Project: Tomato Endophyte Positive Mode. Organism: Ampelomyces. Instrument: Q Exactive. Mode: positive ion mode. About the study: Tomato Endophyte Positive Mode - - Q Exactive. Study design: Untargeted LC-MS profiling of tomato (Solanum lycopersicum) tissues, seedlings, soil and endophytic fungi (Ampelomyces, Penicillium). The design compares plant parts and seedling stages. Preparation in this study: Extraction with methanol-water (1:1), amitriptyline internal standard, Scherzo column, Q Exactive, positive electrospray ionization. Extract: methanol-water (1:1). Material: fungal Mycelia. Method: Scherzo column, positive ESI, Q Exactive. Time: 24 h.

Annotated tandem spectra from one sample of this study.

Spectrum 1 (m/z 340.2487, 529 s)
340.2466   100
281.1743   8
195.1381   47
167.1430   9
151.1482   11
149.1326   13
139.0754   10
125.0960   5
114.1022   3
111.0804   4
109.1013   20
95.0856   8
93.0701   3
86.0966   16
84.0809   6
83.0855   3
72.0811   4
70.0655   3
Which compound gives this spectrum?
Best ion formula, uncertain: C19H34NO4+. Confidence 0.59.
Fragment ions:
- 340.2466 = C19H34NO4+ (precursor)
- 281.1743 = C16H25O4+
- 195.1381 = C12H19O2+
- 167.1430 = C11H19O+
- 151.1482 = C11H19+
- 149.1326 = C11H17+
- 139.0754 = C8H11O2+
- 125.0960 = C8H13O+
- 111.0804 = C7H11O+
- 109.1013 = C8H13+
- 95.0856 = C7H11+
- 93.0701 = C7H9+
- 86.0966 = C5H12N+
- 84.0809 = C5H10N+
- 83.0855 = C6H11+
- 72.0811 = C4H10N+
- 70.0655 = C4H8N+

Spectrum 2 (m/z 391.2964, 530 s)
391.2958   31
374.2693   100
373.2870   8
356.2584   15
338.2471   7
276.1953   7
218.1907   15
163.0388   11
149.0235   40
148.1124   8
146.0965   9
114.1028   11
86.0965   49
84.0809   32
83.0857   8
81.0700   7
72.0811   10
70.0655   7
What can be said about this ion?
Best ion formula, uncertain: C23H39N2O3+. Confidence 0.78.
Fragment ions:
- 391.2958 = C23H39N2O3+ (precursor)
- 374.2693 = C23H36NO3+
- 356.2584 = C23H34NO2+
- 338.2471 = C23H32NO+
- 276.1953 = C17H26NO2+
- 218.1907 = C15H24N+
- 163.0388 = C9H7O3+
- 149.0235 = C8H5O3+
- 148.1124 = C10H14N+
- 146.0965 = C10H12N+
- 86.0965 = C5H12N+
- 84.0809 = C5H10N+
- 83.0857 = C6H11+
- 81.0700 = C6H9+
- 72.0811 = C4H10N+
- 70.0655 = C4H8N+

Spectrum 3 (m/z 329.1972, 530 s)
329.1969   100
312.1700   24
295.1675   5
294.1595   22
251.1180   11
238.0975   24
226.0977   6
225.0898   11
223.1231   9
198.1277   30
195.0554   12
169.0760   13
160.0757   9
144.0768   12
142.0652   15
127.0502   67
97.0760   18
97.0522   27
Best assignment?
Best formula C18H24N4O2 as [M+H]+; not identified further.
Fragment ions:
- 329.1969 = C18H25N4O2+ (precursor)
- 312.1700 = C18H22N3O2+
- 294.1595 = C18H20N3O+
- 251.1180 = C16H15N2O+
- 226.0977 = C13H12N3O+
- 225.0898 = C13H11N3O+•
- 223.1231 = C15H15N2+
- 198.1277 = C14H16N+
- 169.0760 = C11H9N2+
- 160.0757 = C10H10NO+
- 144.0768 = C5H10N3O2+
- 142.0652 = C10H8N+
- 127.0502 = C5H7N2O2+
- 97.0760 = C5H9N2+

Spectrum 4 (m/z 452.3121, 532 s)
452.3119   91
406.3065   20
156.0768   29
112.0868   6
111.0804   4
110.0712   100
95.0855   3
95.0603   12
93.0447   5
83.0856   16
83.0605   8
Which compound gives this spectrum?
Likely formula C24H41N3O5 ([M+H]+, ion C24H42N3O5+). Likely class: Carboxylic acids and derivatives. Confidence 0.92.
Fragment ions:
- 452.3119 = C24H42N3O5+ (precursor)
- 406.3065 = C23H40N3O3+
- 156.0768 = C6H10N3O2+
- 112.0868 = C5H10N3+
- 111.0804 = C7H11O+
- 110.0712 = C5H8N3+
- 95.0603 = C5H7N2+
- 93.0447 = C5H5N2+
- 83.0856 = C6H11+
- 83.0605 = C4H7N2+
Structure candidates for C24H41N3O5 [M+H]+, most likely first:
- 0.09 O=C(O)CCCCCCCCCCCCCCCCC(=O)NC(Cc1cnc[nH]1)C(=O)O (in silico)
- 0.05 O=C(CCCCCCCC1OC1CCCCCCCCO)NC(Cc1cnc[nH]1)C(=O)O (in silico)
- 0.86 other

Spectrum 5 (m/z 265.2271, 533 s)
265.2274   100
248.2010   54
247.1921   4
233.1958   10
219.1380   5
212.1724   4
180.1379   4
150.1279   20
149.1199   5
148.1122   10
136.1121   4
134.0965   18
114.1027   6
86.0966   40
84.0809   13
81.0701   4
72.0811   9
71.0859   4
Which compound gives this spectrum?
Best ion formula, uncertain: C16H29N2O+. Confidence 0.57.
Fragment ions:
- 265.2274 = C16H29N2O+ (precursor)
- 248.2010 = C16H26NO+
- 180.1379 = C11H18NO+
- 150.1279 = C10H16N+
- 148.1122 = C10H14N+
- 136.1121 = C9H14N+
- 134.0965 = C9H12N+
- 86.0966 = C5H12N+
- 84.0809 = C5H10N+
- 81.0701 = C6H9+
- 72.0811 = C4H10N+
- 71.0859 = C5H11+

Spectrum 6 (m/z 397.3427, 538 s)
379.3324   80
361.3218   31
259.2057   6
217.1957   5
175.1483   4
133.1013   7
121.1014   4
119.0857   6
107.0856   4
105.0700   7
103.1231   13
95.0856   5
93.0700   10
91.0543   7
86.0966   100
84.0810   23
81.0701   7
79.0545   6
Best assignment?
Likely formula C23H44N2O3 ([M+H]+, ion C23H45N2O3+). Confidence 0.77.
Fragment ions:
- 379.3324 = C23H43N2O2+
- 361.3218 = C23H41N2O+
- 217.1957 = C16H25+
- 175.1483 = C13H19+
- 133.1013 = C10H13+
- 119.0857 = C9H11+
- 107.0856 = C8H11+
- 105.0700 = C8H9+
- 103.1231 = C5H15N2+
- 95.0856 = C7H11+
- 93.0700 = C7H9+
- 91.0543 = C7H7+
- 86.0966 = C5H12N+
- 84.0810 = C5H10N+
- 81.0701 = C6H9+
- 79.0545 = C6H7+

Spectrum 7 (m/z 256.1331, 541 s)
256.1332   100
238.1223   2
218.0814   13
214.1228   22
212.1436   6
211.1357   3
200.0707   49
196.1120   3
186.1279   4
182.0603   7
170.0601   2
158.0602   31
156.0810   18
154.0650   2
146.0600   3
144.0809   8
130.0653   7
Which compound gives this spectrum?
Composition C16H18NO2+; not identified further. Confidence 0.99.
Fragment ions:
- 256.1332 = C16H18NO2+ (precursor)
- 238.1223 = C16H16NO+
- 214.1228 = C14H16NO+
- 212.1436 = C15H18N+
- 200.0707 = C12H10NO2+
- 196.1120 = C14H14N+
- 186.1279 = C13H16N+
- 182.0603 = C12H8NO+
- 158.0602 = C10H8NO+
- 156.0810 = C11H10N+
- 154.0650 = C11H8N+
- 146.0600 = C9H8NO+
- 144.0809 = C10H10N+
- 130.0653 = C9H8N+

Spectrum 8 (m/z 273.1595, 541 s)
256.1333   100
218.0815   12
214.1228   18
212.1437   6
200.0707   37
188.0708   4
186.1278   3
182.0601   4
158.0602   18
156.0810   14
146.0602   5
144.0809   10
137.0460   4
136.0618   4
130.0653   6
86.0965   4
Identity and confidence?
Likely formula C16H20N2O2 ([M+H]+, ion C16H21N2O2+). Likely class: Indoles and derivatives. Confidence 0.98.
Fragment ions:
- 256.1333 = C16H18NO2+
- 214.1228 = C14H16NO+
- 212.1437 = C15H18N+
- 200.0707 = C12H10NO2+
- 188.0708 = C11H10NO2+
- 158.0602 = C10H8NO+
- 156.0810 = C11H10N+
- 146.0602 = C9H8NO+
- 144.0809 = C10H10N+
- 130.0653 = C9H8N+
Structure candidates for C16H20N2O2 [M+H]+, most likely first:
- 0.15 7-(3-methylbut-2-enyl)-tryptophan, CC(C)=CCc1cccc2c(CC(N)C(=O)O)c[nH]c12
- 0.15 CC(C)=CCc1cccc2[nH]cc(CC(N)C(=O)O)c12
- 0.70 other

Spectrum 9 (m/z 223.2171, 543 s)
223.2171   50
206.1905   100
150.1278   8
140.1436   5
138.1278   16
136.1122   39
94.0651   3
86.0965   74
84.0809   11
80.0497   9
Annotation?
Likely formula C14H26N2 ([M+H]+, ion C14H27N2+). Confidence 0.85.
Fragment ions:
- 223.2171 = C14H27N2+ (precursor)
- 206.1905 = C14H24N+
- 150.1278 = C10H16N+
- 140.1436 = C9H18N+
- 138.1278 = C9H16N+
- 136.1122 = C9H14N+
- 86.0965 = C5H12N+
- 84.0809 = C5H10N+
- 80.0497 = C5H6N+

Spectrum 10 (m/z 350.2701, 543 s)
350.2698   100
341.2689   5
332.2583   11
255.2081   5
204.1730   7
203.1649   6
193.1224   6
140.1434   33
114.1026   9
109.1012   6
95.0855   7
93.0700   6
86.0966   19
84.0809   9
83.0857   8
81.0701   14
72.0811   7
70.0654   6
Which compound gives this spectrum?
Best ion formula, uncertain: C21H36NO3+. Confidence 0.80.
Fragment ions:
- 350.2698 = C21H36NO3+ (precursor)
- 332.2583 = C21H34NO2+
- 203.1649 = C11H23O3+
- 193.1224 = C12H17O2+
- 140.1434 = C9H18N+
- 109.1012 = C8H13+
- 95.0855 = C7H11+
- 93.0700 = C7H9+
- 86.0966 = C5H12N+
- 84.0809 = C5H10N+
- 83.0857 = C6H11+
- 81.0701 = C6H9+
- 72.0811 = C4H10N+
- 70.0654 = C4H8N+

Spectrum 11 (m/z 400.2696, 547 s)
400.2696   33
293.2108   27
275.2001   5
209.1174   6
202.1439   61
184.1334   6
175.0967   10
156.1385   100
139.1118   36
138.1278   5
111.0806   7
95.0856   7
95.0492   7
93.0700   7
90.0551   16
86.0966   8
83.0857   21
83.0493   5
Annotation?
Best ion formula, uncertain: C21H38NO6+. Confidence 0.79.
Fragment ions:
- 400.2696 = C21H38NO6+ (precursor)
- 293.2108 = C18H29O3+
- 275.2001 = C18H27O2+
- 209.1174 = C12H17O3+
- 202.1439 = C10H20NO3+
- 184.1334 = C10H18NO2+
- 175.0967 = C8H15O4+
- 156.1385 = C9H18NO+
- 139.1118 = C9H15O+
- 138.1278 = C9H16N+
- 111.0806 = C7H11O+
- 95.0856 = C7H11+
- 95.0492 = C6H7O+
- 93.0700 = C7H9+
- 90.0551 = C3H8NO2+
- 86.0966 = C5H12N+
- 83.0857 = C6H11+
- 83.0493 = C5H7O+

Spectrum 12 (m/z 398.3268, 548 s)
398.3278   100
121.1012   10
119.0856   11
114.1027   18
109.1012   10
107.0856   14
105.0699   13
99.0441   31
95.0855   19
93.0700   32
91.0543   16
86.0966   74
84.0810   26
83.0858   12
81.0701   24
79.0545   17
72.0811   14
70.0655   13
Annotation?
Composition C23H44NO4+; not identified further. Confidence 0.96.
Fragment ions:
- 398.3278 = C23H44NO4+ (precursor)
- 121.1012 = C9H13+
- 119.0856 = C9H11+
- 109.1012 = C8H13+
- 107.0856 = C8H11+
- 105.0699 = C8H9+
- 99.0441 = C5H7O2+
- 95.0855 = C7H11+
- 93.0700 = C7H9+
- 91.0543 = C7H7+
- 86.0966 = C5H12N+
- 84.0810 = C5H10N+
- 83.0858 = C6H11+
- 81.0701 = C6H9+
- 79.0545 = C6H7+
- 72.0811 = C4H10N+
- 70.0655 = C4H8N+

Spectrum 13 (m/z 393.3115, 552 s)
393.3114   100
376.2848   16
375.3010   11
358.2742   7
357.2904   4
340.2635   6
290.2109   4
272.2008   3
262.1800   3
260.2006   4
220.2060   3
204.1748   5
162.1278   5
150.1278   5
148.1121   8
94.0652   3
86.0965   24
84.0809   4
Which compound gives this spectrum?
Likely formula C23H40N2O3 ([M+H]+, ion C23H41N2O3+). Confidence 0.82.
Fragment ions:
- 393.3114 = C23H41N2O3+ (precursor)
- 376.2848 = C23H38NO3+
- 375.3010 = C23H39N2O2+
- 358.2742 = C23H36NO2+
- 357.2904 = C23H37N2O+
- 340.2635 = C23H34NO+
- 290.2109 = C18H28NO2+
- 262.1800 = C16H24NO2+
- 260.2006 = C17H26NO+
- 220.2060 = C15H26N+
- 204.1748 = C14H22N+
- 162.1278 = C11H16N+
- 150.1278 = C10H16N+
- 148.1121 = C10H14N+
- 94.0652 = C6H8N+
- 86.0965 = C5H12N+
- 84.0809 = C5H10N+

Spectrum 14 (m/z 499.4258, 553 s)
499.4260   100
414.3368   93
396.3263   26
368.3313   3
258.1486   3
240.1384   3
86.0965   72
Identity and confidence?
Composition C32H55N2O2+; not identified further. Likely class: Steroids and steroid derivatives. Confidence 0.94.
Fragment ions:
- 499.4260 = C32H55N2O2+ (precursor)
- 414.3368 = C27H44NO2+
- 396.3263 = C27H42NO+
- 86.0965 = C5H12N+

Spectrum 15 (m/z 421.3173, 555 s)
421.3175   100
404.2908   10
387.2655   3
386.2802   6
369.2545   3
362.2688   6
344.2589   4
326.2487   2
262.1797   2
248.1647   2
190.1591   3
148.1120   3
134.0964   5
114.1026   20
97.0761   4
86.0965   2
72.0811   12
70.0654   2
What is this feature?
Likely formula C23H40N4O3 ([M+H]+, ion C23H41N4O3+). Confidence 0.76.
Fragment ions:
- 421.3175 = C23H41N4O3+ (precursor)
- 404.2908 = C23H38N3O3+
- 386.2802 = C23H36N3O2+
- 362.2688 = C22H36NO3+
- 344.2589 = C22H34NO2+
- 326.2487 = C22H32NO+
- 262.1797 = C16H24NO2+
- 248.1647 = C15H22NO2+
- 190.1591 = C13H20N+
- 148.1120 = C10H14N+
- 134.0964 = C9H12N+
- 114.1026 = C5H12N3+
- 97.0761 = C5H9N2+
- 86.0965 = C5H12N+
- 72.0811 = C4H10N+
- 70.0654 = C4H8N+

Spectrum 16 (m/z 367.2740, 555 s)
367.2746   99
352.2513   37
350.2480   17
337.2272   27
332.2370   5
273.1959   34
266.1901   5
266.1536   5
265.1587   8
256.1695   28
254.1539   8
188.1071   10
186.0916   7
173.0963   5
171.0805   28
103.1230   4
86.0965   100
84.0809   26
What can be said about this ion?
Likely formula C24H34N2O ([M+H]+, ion C24H35N2O+). Confidence 0.73.
Fragment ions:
- 367.2746 = C24H35N2O+ (precursor)
- 352.2513 = C23H32N2O+•
- 350.2480 = C24H32NO+
- 337.2272 = C22H29N2O+
- 332.2370 = C24H30N+
- 273.1959 = C17H25N2O+
- 266.1901 = C19H24N+
- 266.1536 = C18H20NO+
- 265.1587 = C19H21O+
- 256.1695 = C17H22NO+
- 254.1539 = C17H20NO+
- 188.1071 = C12H14NO+
- 186.0916 = C12H12NO+
- 173.0963 = C12H13O+
- 171.0805 = C12H11O+
- 86.0965 = C5H12N+
- 84.0809 = C5H10N+

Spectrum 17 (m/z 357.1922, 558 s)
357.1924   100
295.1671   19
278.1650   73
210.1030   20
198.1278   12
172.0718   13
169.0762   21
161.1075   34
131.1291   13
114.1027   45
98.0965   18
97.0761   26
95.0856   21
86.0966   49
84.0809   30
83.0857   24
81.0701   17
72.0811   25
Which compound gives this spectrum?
Best ion formula, uncertain: C19H25N4O3+. Confidence 0.71.
Fragment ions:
- 357.1924 = C19H25N4O3+ (precursor)
- 295.1671 = C18H21N3O+•
- 278.1650 = C18H20N3+
- 210.1030 = C13H12N3+
- 198.1278 = C14H16N+
- 172.0718 = C6H10N3O3+
- 169.0762 = C11H9N2+
- 161.1075 = C10H13N2+
- 131.1291 = C5H15N4+
- 114.1027 = C5H12N3+
- 98.0965 = C6H12N+
- 97.0761 = C5H9N2+
- 95.0856 = C7H11+
- 86.0966 = C5H12N+
- 84.0809 = C5H10N+
- 83.0857 = C6H11+
- 81.0701 = C6H9+
- 72.0811 = C4H10N+

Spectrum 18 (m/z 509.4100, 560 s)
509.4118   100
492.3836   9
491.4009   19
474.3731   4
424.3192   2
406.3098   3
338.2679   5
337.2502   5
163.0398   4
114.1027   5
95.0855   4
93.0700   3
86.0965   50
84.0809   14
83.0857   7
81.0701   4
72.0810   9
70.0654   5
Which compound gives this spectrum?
Composition C33H53N2O2+; not identified further. Confidence 0.99.
Fragment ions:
- 509.4118 = C33H53N2O2+ (precursor)
- 492.3836 = C33H50NO2+
- 491.4009 = C33H51N2O+
- 474.3731 = C33H48NO+
- 406.3098 = C28H40NO+
- 95.0855 = C7H11+
- 93.0700 = C7H9+
- 86.0965 = C5H12N+
- 84.0809 = C5H10N+
- 83.0857 = C6H11+
- 81.0701 = C6H9+
- 72.0810 = C4H10N+
- 70.0654 = C4H8N+

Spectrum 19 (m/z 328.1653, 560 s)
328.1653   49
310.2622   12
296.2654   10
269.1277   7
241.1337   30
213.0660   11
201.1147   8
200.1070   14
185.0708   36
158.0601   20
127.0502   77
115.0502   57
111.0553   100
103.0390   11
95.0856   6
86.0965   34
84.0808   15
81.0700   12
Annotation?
Likely formula C18H21N3O3 ([M+H]+, ion C18H22N3O3+). Confidence 0.90.
Fragment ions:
- 328.1653 = C18H22N3O3+ (precursor)
- 269.1277 = C16H17N2O2+
- 241.1337 = C15H17N2O+
- 213.0660 = C12H9N2O2+
- 200.1070 = C13H14NO+
- 185.0708 = C11H9N2O+
- 158.0601 = C10H8NO+
- 127.0502 = C5H7N2O2+
- 115.0502 = C4H7N2O2+
- 111.0553 = C5H7N2O+
- 103.0390 = C4H7O3+
- 95.0856 = C7H11+
- 86.0965 = C5H12N+
- 84.0808 = C5H10N+
- 81.0700 = C6H9+

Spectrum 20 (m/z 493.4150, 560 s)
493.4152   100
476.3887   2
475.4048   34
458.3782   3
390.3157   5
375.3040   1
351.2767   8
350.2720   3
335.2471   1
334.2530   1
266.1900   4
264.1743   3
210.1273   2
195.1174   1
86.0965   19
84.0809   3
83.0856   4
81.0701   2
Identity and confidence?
Best ion formula, uncertain: C33H53N2O+. Confidence 0.80.
Fragment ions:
- 493.4152 = C33H53N2O+ (precursor)
- 476.3887 = C33H50NO+
- 475.4048 = C33H51N2+
- 458.3782 = C33H48N+
- 390.3157 = C28H40N+
- 375.3040 = C28H39+
- 335.2471 = C23H31N2+
- 334.2530 = C24H32N+
- 266.1900 = C19H24N+
- 264.1743 = C19H22N+
- 210.1273 = C15H16N+
- 86.0965 = C5H12N+
- 84.0809 = C5H10N+
- 83.0856 = C6H11+
- 81.0701 = C6H9+

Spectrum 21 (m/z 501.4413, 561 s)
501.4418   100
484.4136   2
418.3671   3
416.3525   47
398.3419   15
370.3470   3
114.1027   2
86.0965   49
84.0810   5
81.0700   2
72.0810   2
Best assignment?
Level 4: C32H56N2O2 | [M+H]+.
Fragment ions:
- 501.4418 = C32H57N2O2+ (precursor)
- 418.3671 = C27H48NO2+
- 416.3525 = C27H46NO2+
- 398.3419 = C27H44NO+
- 370.3470 = C26H44N+
- 86.0965 = C5H12N+
- 84.0810 = C5H10N+
- 72.0810 = C4H10N+

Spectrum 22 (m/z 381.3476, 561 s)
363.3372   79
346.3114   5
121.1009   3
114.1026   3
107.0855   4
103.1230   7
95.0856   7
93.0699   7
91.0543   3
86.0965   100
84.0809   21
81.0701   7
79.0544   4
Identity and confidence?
Composition C23H45N2O2+; not identified further. Confidence 0.99.
Fragment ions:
- 363.3372 = C23H43N2O+
- 346.3114 = C23H40NO+
- 103.1230 = C5H15N2+
- 95.0856 = C7H11+
- 93.0699 = C7H9+
- 86.0965 = C5H12N+
- 84.0809 = C5H10N+
- 81.0701 = C6H9+
- 79.0544 = C6H7+

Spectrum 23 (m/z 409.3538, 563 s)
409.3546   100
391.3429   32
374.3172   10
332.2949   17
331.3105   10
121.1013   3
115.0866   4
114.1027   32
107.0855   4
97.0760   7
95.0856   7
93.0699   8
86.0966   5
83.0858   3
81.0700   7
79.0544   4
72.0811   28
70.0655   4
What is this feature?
Likely formula C23H44N4O2 ([M+H]+, ion C23H45N4O2+). Confidence 0.79.
Fragment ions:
- 409.3546 = C23H45N4O2+ (precursor)
- 391.3429 = C23H43N4O+
- 374.3172 = C23H40N3O+
- 332.2949 = C22H38NO+
- 331.3105 = C22H39N2+
- 121.1013 = C9H13+
- 115.0866 = C5H11N2O+
- 114.1027 = C5H12N3+
- 107.0855 = C8H11+
- 97.0760 = C5H9N2+
- 95.0856 = C7H11+
- 93.0699 = C7H9+
- 86.0966 = C5H12N+
- 83.0858 = C6H11+
- 81.0700 = C6H9+
- 79.0544 = C6H7+
- 72.0811 = C4H10N+
- 70.0655 = C4H8N+

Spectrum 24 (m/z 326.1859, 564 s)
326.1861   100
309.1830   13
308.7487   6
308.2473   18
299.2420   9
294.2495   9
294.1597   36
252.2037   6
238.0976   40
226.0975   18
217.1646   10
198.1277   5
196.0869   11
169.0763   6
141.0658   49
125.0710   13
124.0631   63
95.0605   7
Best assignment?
Likely formula C19H23N3O2 ([M+H]+, ion C19H24N3O2+). Confidence 0.93.
Fragment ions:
- 326.1861 = C19H24N3O2+ (precursor)
- 309.1830 = C19H23N3O+•
- 294.1597 = C18H20N3O+
- 238.0976 = C14H12N3O+
- 226.0975 = C13H12N3O+
- 198.1277 = C14H16N+
- 196.0869 = C12H10N3+
- 169.0763 = C11H9N2+
- 141.0658 = C6H9N2O2+
- 125.0710 = C6H9N2O+
- 124.0631 = C6H8N2O+•
- 95.0605 = C5H7N2+

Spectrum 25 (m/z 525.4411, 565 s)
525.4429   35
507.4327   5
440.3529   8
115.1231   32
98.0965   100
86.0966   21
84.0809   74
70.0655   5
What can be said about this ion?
Formula C34H56N2O2 ([M+H]+), rings plus double bonds: 8. No structure assigned.
Fragment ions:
- 525.4429 = C34H57N2O2+ (precursor)
- 507.4327 = C34H55N2O+
- 440.3529 = C29H46NO2+
- 115.1231 = C6H15N2+
- 98.0965 = C6H12N+
- 86.0966 = C5H12N+
- 84.0809 = C5H10N+
- 70.0655 = C4H8N+

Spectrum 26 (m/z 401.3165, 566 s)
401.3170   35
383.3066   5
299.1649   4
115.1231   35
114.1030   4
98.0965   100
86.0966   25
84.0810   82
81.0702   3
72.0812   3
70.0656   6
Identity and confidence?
Ion C25H41N2O2+; neutral C25H40N2O2, RDBE 7; structure open.
Fragment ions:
- 401.3170 = C25H41N2O2+ (precursor)
- 383.3066 = C25H39N2O+
- 115.1231 = C6H15N2+
- 98.0965 = C6H12N+
- 86.0966 = C5H12N+
- 84.0810 = C5H10N+
- 70.0656 = C4H8N+

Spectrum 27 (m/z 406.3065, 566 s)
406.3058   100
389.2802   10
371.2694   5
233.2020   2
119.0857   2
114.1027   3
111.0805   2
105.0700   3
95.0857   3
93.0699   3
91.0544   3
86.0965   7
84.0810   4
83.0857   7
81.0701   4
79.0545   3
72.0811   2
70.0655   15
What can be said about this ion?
Best ion formula, uncertain: C23H40N3O3+. Confidence 0.87.
Fragment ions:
- 406.3058 = C23H40N3O3+ (precursor)
- 389.2802 = C23H37N2O3+
- 371.2694 = C23H35N2O2+
- 233.2020 = C15H25N2+
- 119.0857 = C9H11+
- 114.1027 = C5H12N3+
- 111.0805 = C7H11O+
- 105.0700 = C8H9+
- 95.0857 = C7H11+
- 93.0699 = C7H9+
- 91.0544 = C7H7+
- 86.0965 = C5H12N+
- 84.0810 = C5H10N+
- 83.0857 = C6H11+
- 81.0701 = C6H9+
- 79.0545 = C6H7+
- 72.0811 = C4H10N+
- 70.0655 = C4H8N+
Structure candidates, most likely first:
- 0.14 15-formamido-kalihinol F, C=NC1C2C(CCC1(C)O)C(C)(N=C)CCC2C1(C)CCC(C(C)(C)NC=O)O1 as [M+H]+
- 0.06 CC12CCC3C(CC(O)C4CC(=NOC5CCNC5)CCC43C)C1CCC2=O as [M+NH4]+
- 0.80 other

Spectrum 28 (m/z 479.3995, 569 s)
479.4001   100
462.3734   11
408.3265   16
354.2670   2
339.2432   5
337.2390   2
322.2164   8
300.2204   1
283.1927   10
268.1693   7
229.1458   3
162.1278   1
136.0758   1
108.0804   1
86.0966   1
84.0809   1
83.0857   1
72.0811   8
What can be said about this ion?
Likely formula C32H50N2O ([M+H]+, ion C32H51N2O+). Confidence 0.84.
Fragment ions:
- 479.4001 = C32H51N2O+ (precursor)
- 462.3734 = C32H48NO+
- 408.3265 = C28H42NO+
- 354.2670 = C23H34N2O+•
- 339.2432 = C22H31N2O+
- 337.2390 = C23H31NO+•
- 322.2164 = C22H28NO+
- 283.1927 = C19H25NO+•
- 268.1693 = C18H22NO+
- 229.1458 = C15H19NO+•
- 162.1278 = C11H16N+
- 108.0804 = C7H10N+
- 86.0966 = C5H12N+
- 84.0809 = C5H10N+
- 72.0811 = C4H10N+

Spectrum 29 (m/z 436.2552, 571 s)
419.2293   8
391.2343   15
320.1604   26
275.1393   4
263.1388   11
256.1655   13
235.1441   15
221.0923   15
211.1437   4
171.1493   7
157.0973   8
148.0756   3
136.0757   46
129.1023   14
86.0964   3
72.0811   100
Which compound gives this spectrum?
Likely formula C21H30N4O5 ([M+NH4]+, ion C21H34N5O5+). Confidence 0.91.
Fragment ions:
- 419.2293 = C21H31N4O5+
- 391.2343 = C20H31N4O4+
- 320.1604 = C16H22N3O4+
- 263.1388 = C14H19N2O3+
- 256.1655 = C12H22N3O3+
- 235.1441 = C13H19N2O2+
- 221.0923 = C11H13N2O3+
- 211.1437 = C11H19N2O2+
- 171.1493 = C9H19N2O+
- 157.0973 = C7H13N2O2+
- 136.0757 = C8H10NO+
- 129.1023 = C6H13N2O+
- 72.0811 = C4H10N+
Structure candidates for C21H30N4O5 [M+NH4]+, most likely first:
- 0.17 CC(C)C1NC(=O)CNC(=O)C(Cc2ccc(O)cc2)NC(=O)C(C(C)C)NC1=O (in silico)
- 0.04 CC(C)C1NC(=O)C(Cc2ccc(O)cc2)NC(=O)CNC(=O)C(C(C)C)NC1=O (in silico)
- 0.79 other
